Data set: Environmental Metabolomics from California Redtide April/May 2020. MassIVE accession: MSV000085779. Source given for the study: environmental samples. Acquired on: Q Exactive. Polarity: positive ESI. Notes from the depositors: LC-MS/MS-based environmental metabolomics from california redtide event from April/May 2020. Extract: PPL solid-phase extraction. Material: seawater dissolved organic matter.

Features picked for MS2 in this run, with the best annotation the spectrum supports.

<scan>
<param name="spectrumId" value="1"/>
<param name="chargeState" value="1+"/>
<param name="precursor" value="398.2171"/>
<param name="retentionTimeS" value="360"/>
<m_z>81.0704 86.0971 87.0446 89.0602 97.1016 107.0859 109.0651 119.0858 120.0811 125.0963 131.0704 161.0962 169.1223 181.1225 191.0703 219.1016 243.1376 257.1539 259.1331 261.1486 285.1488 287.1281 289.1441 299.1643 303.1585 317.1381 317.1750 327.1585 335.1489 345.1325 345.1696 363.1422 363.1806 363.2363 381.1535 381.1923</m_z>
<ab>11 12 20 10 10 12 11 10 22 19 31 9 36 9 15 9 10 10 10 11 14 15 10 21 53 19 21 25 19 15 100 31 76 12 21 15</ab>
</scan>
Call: Ion formula C20H32NO7+; adduct and structure open.
Peaks: 381.1923 C20H29O7+ (loss of NH3); 363.1806 C20H27O6+ (loss of H2O + NH3); 345.1696 C20H25O5+ (loss of 2 H2O + NH3); 335.1489 C18H23O6+ (loss of C2H9NO); 327.1585 C20H23O4+ (loss of H9NO3); 317.1750 C19H25O4+ (loss of CH7NO3); 317.1381 C18H21O5+ (loss of C2H11NO2); 303.1585 C18H23O4+ (loss of C2H9NO3); 299.1643 C19H23O3+ (loss of CH9NO4); 289.1441 C17H21O4+; 287.1281 C17H19O4+; 285.1488 C18H21O3+; 261.1486 C16H21O3+; 257.1539 C17H21O2+; 219.1016 C13H15O3+; 191.0703 C11H11O3+; 181.1225 C11H17O2+; 169.1223 C10H17O2+; 161.0962 C11H13O+; 131.0704 C6H11O3+; 125.0963 C8H13O+; 119.0858 C9H11+; 109.0651 C7H9O+; 107.0859 C8H11+; 97.1016 C7H13+; 89.0602 C4H9O2+; 87.0446 C4H7O2+; 81.0704 C6H9+

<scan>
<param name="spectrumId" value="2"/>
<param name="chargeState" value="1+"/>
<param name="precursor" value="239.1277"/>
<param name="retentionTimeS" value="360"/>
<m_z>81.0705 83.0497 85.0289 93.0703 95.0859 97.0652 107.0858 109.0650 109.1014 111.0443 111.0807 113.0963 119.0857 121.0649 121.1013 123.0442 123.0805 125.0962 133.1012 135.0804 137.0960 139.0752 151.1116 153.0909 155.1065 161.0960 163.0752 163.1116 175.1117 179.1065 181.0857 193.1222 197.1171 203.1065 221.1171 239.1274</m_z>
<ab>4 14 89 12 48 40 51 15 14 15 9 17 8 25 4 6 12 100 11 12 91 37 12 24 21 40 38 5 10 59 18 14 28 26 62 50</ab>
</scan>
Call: Ion formula C13H19O4+; adduct and structure open.
Peaks: 239.1274 precursor; 221.1171 C13H17O3+ (loss of H2O); 203.1065 C13H15O2+ (loss of 2 H2O); 197.1171 C11H17O3+ (loss of C2H2O); 193.1222 C12H17O2+ (loss of CH2O2); 181.0857 C10H13O3+ (loss of C3H6O); 179.1065 C11H15O2+ (loss of C2H4O2); 175.1117 C12H15O+ (loss of CH2O2 + H2O); 163.1116 C11H15O+ (loss of C2H4O3); 163.0752 C10H11O2+ (loss of C3H8O2); 161.0960 C11H13O+ (loss of C2H6O3); 155.1065 C9H15O2+ (loss of C4H4O2); 153.0909 C9H13O2+ (loss of C4H6O2); 151.1116 C10H15O+ (loss of C3H4O3); 139.0752 C8H11O2+; 137.0960 C9H13O+; 135.0804 C9H11O+; 125.0962 C8H13O+; 123.0805 C8H11O+; 123.0442 C7H7O2+; 121.0649 C8H9O+; 119.0857 C9H11+; 113.0963 C7H13O+; 111.0807 C7H11O+; 111.0443 C6H7O2+; 109.1014 C8H13+; 109.0650 C7H9O+; 107.0858 C8H11+; 97.0652 C6H9O+; 95.0859 C7H11+; 93.0703 C7H9+; 85.0289 C4H5O2+; 83.0497 C5H7O+

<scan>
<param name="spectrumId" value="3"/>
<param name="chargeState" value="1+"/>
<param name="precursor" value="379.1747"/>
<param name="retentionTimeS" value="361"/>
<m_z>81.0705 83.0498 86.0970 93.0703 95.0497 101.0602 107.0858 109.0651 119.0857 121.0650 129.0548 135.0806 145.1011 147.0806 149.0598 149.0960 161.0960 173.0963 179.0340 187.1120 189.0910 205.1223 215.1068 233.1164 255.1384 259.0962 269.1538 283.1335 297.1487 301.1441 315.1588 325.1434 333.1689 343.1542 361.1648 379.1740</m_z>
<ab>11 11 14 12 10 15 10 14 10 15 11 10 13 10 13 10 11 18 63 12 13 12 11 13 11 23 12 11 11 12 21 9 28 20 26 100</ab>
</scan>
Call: Precursor ion composition C20H27O7+; no structure assigned.
Peaks: 379.1740 precursor; 361.1648 C20H25O6+ (loss of H2O); 343.1542 C20H23O5+ (loss of 2 H2O); 333.1689 C19H25O5+ (loss of CH2O2); 325.1434 C20H21O4+ (loss of 3 H2O); 315.1588 C19H23O4+ (loss of CH2O2 + H2O); 301.1441 C18H21O4+ (loss of C2H6O3); 297.1487 C19H21O3+ (loss of CH6O4); 283.1335 C18H19O3+ (loss of C2H8O4); 269.1538 C18H21O2+; 259.0962 C15H15O4+; 255.1384 C17H19O2+; 215.1068 C14H15O2+; 205.1223 C13H17O2+; 189.0910 C12H13O2+; 187.1120 C13H15O+; 179.0340 C9H7O4+; 173.0963 C12H13O+; 161.0960 C11H13O+; 149.0960 C10H13O+; 149.0598 C9H9O2+; 147.0806 C10H11O+; 145.1011 C11H13+; 135.0806 C9H11O+; 129.0548 C6H9O3+; 121.0650 C8H9O+; 119.0857 C9H11+; 109.0651 C7H9O+; 107.0858 C8H11+; 101.0602 C5H9O2+; 95.0497 C6H7O+; 93.0703 C7H9+; 83.0498 C5H7O+; 81.0705 C6H9+

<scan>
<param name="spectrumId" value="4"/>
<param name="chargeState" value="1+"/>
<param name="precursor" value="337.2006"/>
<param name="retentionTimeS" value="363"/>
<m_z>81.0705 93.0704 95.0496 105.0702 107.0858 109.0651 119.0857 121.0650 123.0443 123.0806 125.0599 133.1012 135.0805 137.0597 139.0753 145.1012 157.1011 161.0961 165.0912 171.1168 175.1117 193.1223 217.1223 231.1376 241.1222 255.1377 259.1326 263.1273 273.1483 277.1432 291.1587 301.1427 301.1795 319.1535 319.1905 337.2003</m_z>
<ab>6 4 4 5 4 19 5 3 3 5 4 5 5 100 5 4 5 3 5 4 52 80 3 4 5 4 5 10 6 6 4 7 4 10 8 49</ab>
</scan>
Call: Tentative composition C19H29O5+.
Peaks: 337.2003 precursor; 319.1905 C19H27O4+ (loss of H2O); 301.1795 C19H25O3+ (loss of 2 H2O); 277.1432 C16H21O4+ (loss of C3H8O); 273.1483 C17H21O3+ (loss of C2H8O2); 263.1273 C15H19O4+ (loss of C4H10O); 259.1326 C16H19O3+ (loss of C3H10O2); 255.1377 C17H19O2+ (loss of C2H10O3); 241.1222 C16H17O2+ (loss of C3H12O3); 193.1223 C12H17O2+; 175.1117 C12H15O+; 165.0912 C10H13O2+; 157.1011 C12H13+; 145.1012 C11H13+; 139.0753 C8H11O2+; 137.0597 C8H9O2+; 135.0805 C9H11O+; 123.0806 C8H11O+; 119.0857 C9H11+; 109.0651 C7H9O+; 107.0858 C8H11+; 105.0702 C8H9+; 95.0496 C6H7O+; 81.0705 C6H9+

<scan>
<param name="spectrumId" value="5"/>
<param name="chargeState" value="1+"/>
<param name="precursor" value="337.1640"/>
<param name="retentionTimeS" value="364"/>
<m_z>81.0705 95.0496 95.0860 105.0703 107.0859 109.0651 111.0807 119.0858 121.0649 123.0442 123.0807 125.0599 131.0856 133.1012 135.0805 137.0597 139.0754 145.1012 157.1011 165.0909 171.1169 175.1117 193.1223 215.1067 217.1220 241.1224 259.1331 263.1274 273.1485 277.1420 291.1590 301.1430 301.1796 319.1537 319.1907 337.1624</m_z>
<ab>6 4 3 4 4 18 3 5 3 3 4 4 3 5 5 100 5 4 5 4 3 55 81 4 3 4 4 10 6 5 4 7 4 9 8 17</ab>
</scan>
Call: Likely formula C18H24O6 ([M+H]+, ion C18H25O6+).
Peaks: 337.1624 precursor; 319.1537 C18H23O5+ (loss of H2O); 301.1430 C18H21O4+ (loss of 2 H2O); 273.1485 C17H21O3+ (loss of CH2O2 + H2O); 263.1274 C15H19O4+ (loss of C3H6O2); 259.1331 C16H19O3+ (loss of C2H6O3); 241.1224 C16H17O2+ (loss of C2H8O4); 193.1223 C12H17O2+; 175.1117 C12H15O+; 157.1011 C12H13+; 139.0754 C8H11O2+; 137.0597 C8H9O2+; 135.0805 C9H11O+; 125.0599 C7H9O2+; 119.0858 C9H11+; 109.0651 C7H9O+; 81.0705 C6H9+

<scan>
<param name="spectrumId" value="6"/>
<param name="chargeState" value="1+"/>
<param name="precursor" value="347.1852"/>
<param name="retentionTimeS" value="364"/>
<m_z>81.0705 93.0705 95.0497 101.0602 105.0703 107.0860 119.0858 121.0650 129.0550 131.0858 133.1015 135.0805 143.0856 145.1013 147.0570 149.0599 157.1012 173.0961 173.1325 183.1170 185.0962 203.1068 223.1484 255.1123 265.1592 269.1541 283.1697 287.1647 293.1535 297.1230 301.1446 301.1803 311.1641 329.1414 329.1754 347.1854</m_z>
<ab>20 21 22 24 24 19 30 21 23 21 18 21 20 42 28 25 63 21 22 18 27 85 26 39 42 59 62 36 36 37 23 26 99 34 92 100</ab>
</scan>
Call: Ion formula C20H27O5+; adduct and structure open.
Peaks: 347.1854 precursor; 329.1754 C20H25O4+ (loss of H2O); 311.1641 C20H23O3+ (loss of 2 H2O); 301.1803 C19H25O3+ (loss of CH2O2); 301.1446 C18H21O4+ (loss of C2H6O); 293.1535 C20H21O2+ (loss of 3 H2O); 287.1647 C18H23O3+ (loss of C2H4O2); 283.1697 C19H23O2+ (loss of CH2O2 + H2O); 269.1541 C18H21O2+ (loss of C2H6O3); 265.1592 C19H21O+ (loss of CH6O4); 223.1484 C17H19+; 203.1068 C13H15O2+; 185.0962 C13H13O+; 183.1170 C14H15+; 173.1325 C13H17+; 173.0961 C12H13O+; 157.1012 C12H13+; 149.0599 C9H9O2+; 145.1013 C11H13+; 143.0856 C11H11+; 135.0805 C9H11O+; 131.0858 C10H11+; 129.0550 C6H9O3+; 121.0650 C8H9O+; 119.0858 C9H11+; 107.0860 C8H11+; 105.0703 C8H9+; 101.0602 C5H9O2+; 95.0497 C6H7O+; 93.0705 C7H9+; 81.0705 C6H9+

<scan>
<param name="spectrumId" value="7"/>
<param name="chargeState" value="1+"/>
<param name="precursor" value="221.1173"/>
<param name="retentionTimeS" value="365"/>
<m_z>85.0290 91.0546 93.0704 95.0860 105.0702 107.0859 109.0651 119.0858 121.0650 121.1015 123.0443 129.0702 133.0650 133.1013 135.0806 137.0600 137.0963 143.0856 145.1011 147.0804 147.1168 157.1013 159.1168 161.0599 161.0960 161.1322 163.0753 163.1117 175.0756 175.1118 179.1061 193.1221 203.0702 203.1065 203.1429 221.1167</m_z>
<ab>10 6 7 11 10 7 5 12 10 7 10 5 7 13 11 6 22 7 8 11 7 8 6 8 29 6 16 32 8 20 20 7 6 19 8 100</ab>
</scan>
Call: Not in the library, but it fragments like Eremofortin B (CC(C)=C1CC2(C)C(=CC1=O)C1OC1C(O)C2C) offset by -28.0313 = -C2H4. (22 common, 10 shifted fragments) Ion C13H17O3+, neutral C13H16O3. The link is tentative.
Peaks: 221.1167 precursor; 203.1065 C13H15O2+ (loss of H2O); 193.1221 C12H17O2+ (loss of CO); 179.1061 C11H15O2+ (loss of C2H2O); 175.1118 C12H15O+ (loss of CH2O2); 163.1117 C11H15O+ (loss of C2H2O2); 163.0753 C10H11O2+ (loss of C3H6O); 161.0960 C11H13O+ (loss of C2H4O2); 161.0599 C10H9O2+ (loss of C3H8O); 159.1168 C12H15+ (loss of CH2O3); 157.1013 C12H13+ (loss of CH2O2 + H2O); 147.1168 C11H15+ (loss of C2H2O3); 147.0804 C10H11O+ (loss of C3H6O2); 145.1011 C11H13+ (loss of C2H4O3); 143.0856 C11H11+ (loss of C2H6O3); 137.0963 C9H13O+ (loss of C4H4O2); 137.0600 C8H9O2+ (loss of C5H8O); 135.0806 C9H11O+ (loss of C4H6O2); 133.0650 C9H9O+ (loss of C4H8O2); 129.0702 C10H9+ (loss of C3H8O3); 123.0443 C7H7O2+ (loss of C6H10O); 121.0650 C8H9O+; 119.0858 C9H11+; 109.0651 C7H9O+; 107.0859 C8H11+; 105.0702 C8H9+; 95.0860 C7H11+; 93.0704 C7H9+; 91.0546 C7H7+

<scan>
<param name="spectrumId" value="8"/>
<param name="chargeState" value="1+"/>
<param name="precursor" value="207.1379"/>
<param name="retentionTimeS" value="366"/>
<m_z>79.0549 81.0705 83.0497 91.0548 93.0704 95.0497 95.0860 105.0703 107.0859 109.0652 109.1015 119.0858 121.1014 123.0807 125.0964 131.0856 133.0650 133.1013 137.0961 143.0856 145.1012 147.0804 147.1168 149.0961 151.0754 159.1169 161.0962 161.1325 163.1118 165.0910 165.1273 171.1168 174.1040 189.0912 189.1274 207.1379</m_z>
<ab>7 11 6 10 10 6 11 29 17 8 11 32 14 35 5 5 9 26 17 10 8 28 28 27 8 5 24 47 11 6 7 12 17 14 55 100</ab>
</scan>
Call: Ion formula C13H19O2+; adduct and structure open.
Peaks: 207.1379 precursor; 189.1274 C13H17O+ (loss of H2O); 174.1040 C12H14O+•; 171.1168 C13H15+ (loss of 2 H2O); 165.1273 C11H17O+ (loss of C2H2O); 165.0910 C10H13O2+ (loss of C3H6); 163.1118 C11H15O+ (loss of C2H4O); 161.1325 C12H17+ (loss of CH2O2); 161.0962 C11H13O+ (loss of C2H6O); 159.1169 C12H15+ (loss of CH4O2); 151.0754 C9H11O2+ (loss of C4H8); 149.0961 C10H13O+ (loss of C3H6O); 147.1168 C11H15+ (loss of C2H4O2); 147.0804 C10H11O+ (loss of C3H8O); 145.1012 C11H13+ (loss of C2H6O2); 143.0856 C11H11+ (loss of C2H8O2); 137.0961 C9H13O+ (loss of C4H6O); 133.0650 C9H9O+ (loss of C4H10O); 131.0856 C10H11+ (loss of C3H8O2); 125.0964 C8H13O+ (loss of C5H6O); 123.0807 C8H11O+ (loss of C5H8O); 119.0858 C9H11+ (loss of C4H8O2); 109.1015 C8H13+ (loss of C5H6O2); 109.0652 C7H9O+ (loss of C6H10O); 107.0859 C8H11+; 105.0703 C8H9+; 95.0860 C7H11+; 95.0497 C6H7O+; 93.0704 C7H9+; 91.0548 C7H7+; 83.0497 C5H7O+; 81.0705 C6H9+; 79.0549 C6H7+

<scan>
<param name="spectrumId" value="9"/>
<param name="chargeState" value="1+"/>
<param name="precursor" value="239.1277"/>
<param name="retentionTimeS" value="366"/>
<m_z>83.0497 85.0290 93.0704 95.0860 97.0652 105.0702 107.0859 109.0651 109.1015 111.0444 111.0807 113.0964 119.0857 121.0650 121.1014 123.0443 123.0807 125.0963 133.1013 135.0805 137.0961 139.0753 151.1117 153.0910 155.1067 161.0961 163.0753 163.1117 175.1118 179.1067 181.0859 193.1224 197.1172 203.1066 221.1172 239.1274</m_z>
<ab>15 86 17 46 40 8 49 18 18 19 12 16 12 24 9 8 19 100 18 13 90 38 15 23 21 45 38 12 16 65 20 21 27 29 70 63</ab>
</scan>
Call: Ion formula C13H19O4+; adduct and structure open.
Peaks: 239.1274 precursor; 221.1172 C13H17O3+ (loss of H2O); 203.1066 C13H15O2+ (loss of 2 H2O); 197.1172 C11H17O3+ (loss of C2H2O); 193.1224 C12H17O2+ (loss of CH2O2); 181.0859 C10H13O3+ (loss of C3H6O); 179.1067 C11H15O2+ (loss of C2H4O2); 175.1118 C12H15O+ (loss of CH2O2 + H2O); 163.1117 C11H15O+ (loss of C2H4O3); 163.0753 C10H11O2+ (loss of C3H8O2); 161.0961 C11H13O+ (loss of C2H6O3); 155.1067 C9H15O2+ (loss of C4H4O2); 153.0910 C9H13O2+ (loss of C4H6O2); 151.1117 C10H15O+ (loss of C3H4O3); 139.0753 C8H11O2+; 137.0961 C9H13O+; 135.0805 C9H11O+; 125.0963 C8H13O+; 123.0807 C8H11O+; 123.0443 C7H7O2+; 121.0650 C8H9O+; 119.0857 C9H11+; 113.0964 C7H13O+; 111.0807 C7H11O+; 111.0444 C6H7O2+; 109.1015 C8H13+; 109.0651 C7H9O+; 107.0859 C8H11+; 105.0702 C8H9+; 97.0652 C6H9O+; 95.0860 C7H11+; 93.0704 C7H9+; 85.0290 C4H5O2+; 83.0497 C5H7O+

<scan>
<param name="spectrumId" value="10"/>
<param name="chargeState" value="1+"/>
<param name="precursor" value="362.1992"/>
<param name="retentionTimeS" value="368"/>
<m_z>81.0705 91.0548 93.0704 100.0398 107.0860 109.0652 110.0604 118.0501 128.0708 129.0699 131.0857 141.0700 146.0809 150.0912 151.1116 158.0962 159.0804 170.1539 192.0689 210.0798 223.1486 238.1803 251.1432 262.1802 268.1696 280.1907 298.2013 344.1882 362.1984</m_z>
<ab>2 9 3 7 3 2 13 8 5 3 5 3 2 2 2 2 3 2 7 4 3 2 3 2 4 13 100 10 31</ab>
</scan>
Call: Best formula C17H31NO5S as [M+H]+; not identified further.
Peaks: 362.1984 precursor; 344.1882 C17H30NO4S+ (loss of H2O); 298.2013 C16H28NO4+ (loss of CH4OS); 280.1907 C16H26NO3+ (loss of CH6O2S); 192.0689 C7H14NO3S+; 131.0857 C10H11+; 128.0708 C6H10NO2+; 118.0501 C4H8NO3+; 110.0604 C6H8NO+; 100.0398 C4H6NO2+; 91.0548 C7H7+

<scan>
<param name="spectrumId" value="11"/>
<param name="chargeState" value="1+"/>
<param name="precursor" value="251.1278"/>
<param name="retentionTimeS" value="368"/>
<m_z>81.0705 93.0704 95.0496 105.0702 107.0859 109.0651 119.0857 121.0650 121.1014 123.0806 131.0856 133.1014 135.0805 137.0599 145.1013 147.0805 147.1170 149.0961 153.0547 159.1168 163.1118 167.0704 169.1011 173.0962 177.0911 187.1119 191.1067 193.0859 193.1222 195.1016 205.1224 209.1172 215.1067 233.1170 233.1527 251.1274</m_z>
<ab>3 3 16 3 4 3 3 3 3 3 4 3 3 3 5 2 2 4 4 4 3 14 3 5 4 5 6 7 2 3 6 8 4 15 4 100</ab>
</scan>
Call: Likely formula C14H18O4 ([M+H]+, ion C14H19O4+).
Peaks: 251.1274 precursor; 233.1170 C14H17O3+ (loss of H2O); 215.1067 C14H15O2+ (loss of 2 H2O); 209.1172 C12H17O3+ (loss of C2H2O); 205.1224 C13H17O2+ (loss of CH2O2); 195.1016 C11H15O3+ (loss of C3H4O); 193.1222 C12H17O2+ (loss of C2H2O2); 193.0859 C11H13O3+ (loss of C3H6O); 191.1067 C12H15O2+ (loss of C2H4O2); 187.1119 C13H15O+ (loss of CH2O2 + H2O); 177.0911 C11H13O2+ (loss of C3H6O2); 173.0962 C12H13O+ (loss of C2H6O3); 169.1011 C13H13+ (loss of CH6O4); 167.0704 C9H11O3+ (loss of C5H8O); 163.1118 C11H15O+ (loss of C3H4O3); 159.1168 C12H15+ (loss of C2H4O4); 153.0547 C8H9O3+ (loss of C6H10O); 149.0961 C10H13O+; 147.1170 C11H15+; 147.0805 C10H11O+; 145.1013 C11H13+; 137.0599 C8H9O2+; 135.0805 C9H11O+; 131.0856 C10H11+; 123.0806 C8H11O+; 121.0650 C8H9O+; 119.0857 C9H11+; 109.0651 C7H9O+; 107.0859 C8H11+; 105.0702 C8H9+; 95.0496 C6H7O+; 93.0704 C7H9+; 81.0705 C6H9+

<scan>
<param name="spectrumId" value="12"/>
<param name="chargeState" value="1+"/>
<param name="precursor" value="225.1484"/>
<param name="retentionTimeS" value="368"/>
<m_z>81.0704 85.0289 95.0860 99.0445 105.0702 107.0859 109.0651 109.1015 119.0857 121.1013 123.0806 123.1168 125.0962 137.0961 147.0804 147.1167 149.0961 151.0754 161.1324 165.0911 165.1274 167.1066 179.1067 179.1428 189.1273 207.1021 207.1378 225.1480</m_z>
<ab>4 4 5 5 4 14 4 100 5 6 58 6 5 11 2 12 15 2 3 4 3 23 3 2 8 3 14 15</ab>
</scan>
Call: Likely formula C13H20O3 ([M+H]+, ion C13H21O3+).
Peaks: 225.1480 precursor; 207.1378 C13H19O2+ (loss of H2O); 189.1273 C13H17O+ (loss of 2 H2O); 167.1066 C10H15O2+ (loss of C3H6O); 149.0961 C10H13O+ (loss of C3H8O2); 147.1167 C11H15+ (loss of C2H6O3); 137.0961 C9H13O+ (loss of C4H8O2); 125.0962 C8H13O+; 123.1168 C9H15+; 123.0806 C8H11O+; 119.0857 C9H11+; 109.1015 C8H13+; 107.0859 C8H11+; 99.0445 C5H7O2+; 95.0860 C7H11+; 81.0704 C6H9+

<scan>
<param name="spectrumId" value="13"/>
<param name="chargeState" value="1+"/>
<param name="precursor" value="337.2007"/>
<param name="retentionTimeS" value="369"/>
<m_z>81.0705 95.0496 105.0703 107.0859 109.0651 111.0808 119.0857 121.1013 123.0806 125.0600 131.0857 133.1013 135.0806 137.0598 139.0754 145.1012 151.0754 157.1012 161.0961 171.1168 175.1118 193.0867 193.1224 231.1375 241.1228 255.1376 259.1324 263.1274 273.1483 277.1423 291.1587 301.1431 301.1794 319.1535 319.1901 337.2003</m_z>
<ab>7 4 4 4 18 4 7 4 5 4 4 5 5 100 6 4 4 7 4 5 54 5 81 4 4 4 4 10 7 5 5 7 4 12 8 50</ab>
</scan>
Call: Tentative composition C19H29O5+.
Peaks: 337.2003 precursor; 319.1901 C19H27O4+ (loss of H2O); 301.1794 C19H25O3+ (loss of 2 H2O); 291.1587 C17H23O4+ (loss of C2H6O); 273.1483 C17H21O3+ (loss of C2H8O2); 263.1274 C15H19O4+ (loss of C4H10O); 259.1324 C16H19O3+ (loss of C3H10O2); 255.1376 C17H19O2+ (loss of C2H10O3); 241.1228 C16H17O2+ (loss of C3H12O3); 231.1375 C15H19O2+; 193.1224 C12H17O2+; 193.0867 C11H13O3+; 175.1118 C12H15O+; 171.1168 C13H15+; 157.1012 C12H13+; 151.0754 C9H11O2+; 145.1012 C11H13+; 139.0754 C8H11O2+; 137.0598 C8H9O2+; 135.0806 C9H11O+; 131.0857 C10H11+; 125.0600 C7H9O2+; 123.0806 C8H11O+; 119.0857 C9H11+; 111.0808 C7H11O+; 109.0651 C7H9O+; 107.0859 C8H11+; 105.0703 C8H9+; 95.0496 C6H7O+; 81.0705 C6H9+

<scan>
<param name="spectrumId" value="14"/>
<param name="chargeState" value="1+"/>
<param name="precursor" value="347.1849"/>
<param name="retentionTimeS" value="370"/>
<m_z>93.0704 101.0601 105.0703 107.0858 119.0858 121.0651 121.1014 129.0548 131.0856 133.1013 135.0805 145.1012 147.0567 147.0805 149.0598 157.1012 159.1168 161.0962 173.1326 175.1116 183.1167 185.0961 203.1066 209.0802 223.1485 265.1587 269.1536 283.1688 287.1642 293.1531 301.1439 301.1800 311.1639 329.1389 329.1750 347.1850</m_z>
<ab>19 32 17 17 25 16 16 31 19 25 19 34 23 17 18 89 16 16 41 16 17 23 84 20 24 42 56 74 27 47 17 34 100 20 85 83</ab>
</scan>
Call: Ion formula C20H27O5+; adduct and structure open.
Peaks: 347.1850 precursor; 329.1750 C20H25O4+ (loss of H2O); 311.1639 C20H23O3+ (loss of 2 H2O); 301.1800 C19H25O3+ (loss of CH2O2); 301.1439 C18H21O4+ (loss of C2H6O); 293.1531 C20H21O2+ (loss of 3 H2O); 287.1642 C18H23O3+ (loss of C2H4O2); 283.1688 C19H23O2+ (loss of CH2O2 + H2O); 269.1536 C18H21O2+ (loss of C2H6O3); 265.1587 C19H21O+ (loss of CH6O4); 223.1485 C17H19+; 209.0802 C11H13O4+; 203.1066 C13H15O2+; 185.0961 C13H13O+; 183.1167 C14H15+; 175.1116 C12H15O+; 173.1326 C13H17+; 161.0962 C11H13O+; 159.1168 C12H15+; 157.1012 C12H13+; 149.0598 C9H9O2+; 147.0805 C10H11O+; 145.1012 C11H13+; 135.0805 C9H11O+; 131.0856 C10H11+; 129.0548 C6H9O3+; 121.0651 C8H9O+; 119.0858 C9H11+; 107.0858 C8H11+; 105.0703 C8H9+; 101.0601 C5H9O2+; 93.0704 C7H9+

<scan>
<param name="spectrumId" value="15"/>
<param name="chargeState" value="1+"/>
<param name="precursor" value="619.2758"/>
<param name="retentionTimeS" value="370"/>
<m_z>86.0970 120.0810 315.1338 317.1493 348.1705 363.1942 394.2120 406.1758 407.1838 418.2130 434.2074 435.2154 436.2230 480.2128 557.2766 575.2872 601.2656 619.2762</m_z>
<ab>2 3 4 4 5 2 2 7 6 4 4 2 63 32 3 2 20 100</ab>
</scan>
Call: Likely formula C33H38N4O8 ([M+H]+, ion C33H39N4O8+).
Peaks: 619.2762 precursor; 601.2656 C33H37N4O7+ (loss of H2O); 557.2766 C32H37N4O5+ (loss of CH2O3); 480.2128 C26H30N3O6+; 436.2230 C25H30N3O4+; 434.2074 C25H28N3O4+; 418.2130 C25H28N3O3+; 407.1838 C23H25N3O4+•; 406.1758 C23H24N3O4+; 348.1705 C21H22N3O2+; 317.1493 C17H21N2O4+; 315.1338 C17H19N2O4+

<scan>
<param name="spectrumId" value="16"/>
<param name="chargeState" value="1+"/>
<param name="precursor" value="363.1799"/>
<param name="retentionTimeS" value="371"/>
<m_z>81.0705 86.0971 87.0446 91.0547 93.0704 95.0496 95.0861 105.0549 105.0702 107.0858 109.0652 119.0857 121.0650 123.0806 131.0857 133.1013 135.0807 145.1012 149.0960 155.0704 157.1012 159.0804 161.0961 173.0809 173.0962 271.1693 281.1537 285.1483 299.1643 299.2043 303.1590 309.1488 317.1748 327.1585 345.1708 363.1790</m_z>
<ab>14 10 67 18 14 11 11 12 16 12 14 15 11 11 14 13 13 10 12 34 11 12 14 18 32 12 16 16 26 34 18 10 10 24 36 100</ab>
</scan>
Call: Level 4: C20H27O6+.
Peaks: 363.1790 precursor; 345.1708 C20H25O5+ (loss of H2O); 327.1585 C20H23O4+ (loss of 2 H2O); 317.1748 C19H25O4+ (loss of CH2O2); 309.1488 C20H21O3+ (loss of 3 H2O); 303.1590 C18H23O4+ (loss of C2H4O2); 299.1643 C19H23O3+ (loss of CH2O2 + H2O); 285.1483 C18H21O3+ (loss of C2H6O3); 281.1537 C19H21O2+ (loss of CH6O4); 271.1693 C18H23O2+ (loss of C2H4O4); 173.0962 C12H13O+; 173.0809 C8H13O4+; 161.0961 C11H13O+; 159.0804 C11H11O+; 157.1012 C12H13+; 155.0704 C8H11O3+; 149.0960 C10H13O+; 145.1012 C11H13+; 135.0807 C9H11O+; 131.0857 C10H11+; 123.0806 C8H11O+; 121.0650 C8H9O+; 119.0857 C9H11+; 109.0652 C7H9O+; 107.0858 C8H11+; 105.0702 C8H9+; 105.0549 C4H9O3+; 95.0861 C7H11+; 95.0496 C6H7O+; 93.0704 C7H9+; 91.0547 C7H7+; 87.0446 C4H7O2+; 81.0705 C6H9+

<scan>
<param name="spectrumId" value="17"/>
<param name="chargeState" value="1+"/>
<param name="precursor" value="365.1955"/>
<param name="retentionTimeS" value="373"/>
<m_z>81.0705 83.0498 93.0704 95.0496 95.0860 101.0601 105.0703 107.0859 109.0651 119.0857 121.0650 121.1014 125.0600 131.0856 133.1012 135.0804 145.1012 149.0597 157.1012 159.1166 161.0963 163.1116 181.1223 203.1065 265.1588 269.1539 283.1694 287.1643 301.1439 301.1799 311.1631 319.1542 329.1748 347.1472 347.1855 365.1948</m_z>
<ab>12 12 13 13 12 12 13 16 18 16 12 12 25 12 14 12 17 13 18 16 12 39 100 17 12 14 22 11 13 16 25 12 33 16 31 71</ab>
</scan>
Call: Ion formula C20H29O6+; adduct and structure open.
Peaks: 365.1948 precursor; 347.1855 C20H27O5+ (loss of H2O); 329.1748 C20H25O4+ (loss of 2 H2O); 319.1542 C18H23O5+ (loss of C2H6O); 301.1799 C19H25O3+ (loss of CH2O2 + H2O); 301.1439 C18H21O4+ (loss of C2H8O2); 287.1643 C18H23O3+ (loss of C2H6O3); 283.1694 C19H23O2+ (loss of CH6O4); 269.1539 C18H21O2+ (loss of C2H8O4); 265.1588 C19H21O+; 203.1065 C13H15O2+; 181.1223 C11H17O2+; 163.1116 C11H15O+; 161.0963 C11H13O+; 159.1166 C12H15+; 157.1012 C12H13+; 149.0597 C9H9O2+; 145.1012 C11H13+; 135.0804 C9H11O+; 131.0856 C10H11+; 125.0600 C7H9O2+; 121.0650 C8H9O+; 119.0857 C9H11+; 109.0651 C7H9O+; 107.0859 C8H11+; 105.0703 C8H9+; 101.0601 C5H9O2+; 95.0860 C7H11+; 95.0496 C6H7O+; 93.0704 C7H9+; 83.0498 C5H7O+; 81.0705 C6H9+

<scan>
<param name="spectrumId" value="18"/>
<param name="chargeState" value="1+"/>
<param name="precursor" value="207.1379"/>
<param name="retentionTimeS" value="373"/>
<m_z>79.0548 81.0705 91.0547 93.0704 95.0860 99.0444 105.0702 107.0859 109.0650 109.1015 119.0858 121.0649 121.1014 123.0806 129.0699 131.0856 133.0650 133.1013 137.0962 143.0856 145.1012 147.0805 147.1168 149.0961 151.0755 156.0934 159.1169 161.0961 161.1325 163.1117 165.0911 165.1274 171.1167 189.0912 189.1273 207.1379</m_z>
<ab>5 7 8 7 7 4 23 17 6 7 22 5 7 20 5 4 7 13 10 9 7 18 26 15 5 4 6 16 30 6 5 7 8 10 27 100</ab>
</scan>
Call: Ion formula C13H19O2+; adduct and structure open.
Peaks: 207.1379 precursor; 189.1273 C13H17O+ (loss of H2O); 171.1167 C13H15+ (loss of 2 H2O); 165.1274 C11H17O+ (loss of C2H2O); 165.0911 C10H13O2+ (loss of C3H6); 163.1117 C11H15O+ (loss of C2H4O); 161.1325 C12H17+ (loss of CH2O2); 161.0961 C11H13O+ (loss of C2H6O); 159.1169 C12H15+ (loss of CH4O2); 156.0934 C12H12+•; 151.0755 C9H11O2+ (loss of C4H8); 149.0961 C10H13O+ (loss of C3H6O); 147.1168 C11H15+ (loss of C2H4O2); 147.0805 C10H11O+ (loss of C3H8O); 145.1012 C11H13+ (loss of C2H6O2); 143.0856 C11H11+ (loss of C2H8O2); 137.0962 C9H13O+ (loss of C4H6O); 133.0650 C9H9O+ (loss of C4H10O); 131.0856 C10H11+ (loss of C3H8O2); 129.0699 C10H9+ (loss of C3H10O2); 123.0806 C8H11O+ (loss of C5H8O); 121.0649 C8H9O+ (loss of C5H10O); 119.0858 C9H11+ (loss of C4H8O2); 109.1015 C8H13+ (loss of C5H6O2); 109.0650 C7H9O+ (loss of C6H10O); 107.0859 C8H11+; 105.0702 C8H9+; 99.0444 C5H7O2+; 95.0860 C7H11+; 93.0704 C7H9+; 91.0547 C7H7+; 81.0705 C6H9+; 79.0548 C6H7+
